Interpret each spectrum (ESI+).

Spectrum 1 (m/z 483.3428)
158.0800 115 C7H12NO3+
198.1123 105 C10H16NO3+
199.1456 197
209.1306 177 C16H17+
211.1454 152
213.1629 171 C16H21+
227.1400 248
227.1753 141 C12H23N2O2+
228.1758 102
229.1603 130
295.2422 97
319.2411 344 C24H31+
337.2516 963 C24H33O+
338.2581 321 C24H34O+•
412.2847 999 C26H38NO3+
413.2861 245
414.2857 96
430.2955 141 C26H40NO4+
Which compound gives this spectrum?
C26H43NO6, [M+NH4]+: glycocholic acid or an isomer (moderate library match). CC(CCC(=O)NCC(=O)O)C1CCC2C3C(O)CC4CC(O)CCC4(C)C3CC(O)C12C. Belongs to Lipids and lipid-like molecules > Steroids and steroid derivatives. Retention time: 5.1 min.

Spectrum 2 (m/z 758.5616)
120.0809 76 C8H10N+
129.1035 130
154.0001 77
184.0721 999
185.0798 79 C9H13O4+
209.9631 66
339.2817 72
349.1920 71
357.2206 75 C26H29O+
383.7365 66
404.1213 66
473.0130 74
560.0229 67
658.2150 67
747.9133 72
748.8704 76
749.2458 67
758.5621 102 C42H81NO8P+ (precursor)
Identity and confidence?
Level 3: PC 34:2 | C42H80NO8P | [M+H]+. Only the total of carbons and double bonds is known. Retention time: 4.8 min.

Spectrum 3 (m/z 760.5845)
177.0844 84
180.0569 96
184.0723 999
185.0756 212
186.0836 96
186.1195 84
241.0813 93 C8H18O6P+
247.1158 103
276.1168 84
428.1624 90
472.9956 100
474.9865 90
477.2203 90
490.9493 84
509.9914 96
538.8229 87
593.0940 89
630.2236 89
Best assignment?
PC 34:1, C42H82NO8P, [M+H]+; phosphatidylcholine by its class-specific fragments. Only the total of carbons and double bonds is known. Retention time: 4.9 min.

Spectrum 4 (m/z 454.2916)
98.9846 66 H4O4P+
140.1116 68
159.0487 85
173.0184 130
185.1094 75
206.1296 73
257.2377 100
258.2542 92
270.2979 75
275.2634 72
280.0385 79
280.2657 83
282.2806 102
311.2533 74
312.2592 94
313.2716 999 C19H37O3+
314.2776 171
350.9812 85
Annotation?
Lipid: LPE 16:0 (C21H44NO7P, [M+H]+). The spectrum gives chain length, not branching or attachment site. Retention time: 6.0 min.

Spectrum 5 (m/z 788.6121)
102.0702 106
104.1066 107 C5H14NO+
168.0912 109
184.0732 999
185.0724 282
204.1055 104
221.0784 118 C12H13O4+
273.1785 128
282.2787 107 C18H36NO+
339.2871 165 C21H39O3+
369.7044 111
437.1947 112
605.2155 106
605.5522 316
606.5457 109 C38H72NO4+
613.2969 114
742.9695 131
788.6071 148 C44H87NO8P+ (precursor)
Best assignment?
PC 36:1, C44H86NO8P, [M+H]+; phosphatidylcholine by its class-specific fragments. Sum composition; the individual chains are not resolved. Retention time: 5.5 min.

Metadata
Species: Homo sapiens
Acquired on: maXis
Material: cystic fibrosis sputum
Treatment: culture in medium at set pH
Clinical group: cystic fibrosis
Dose: pH 8.5
Study: WinCF pH Experiment Dec 2015
Keywords: Cystic Fibrosis
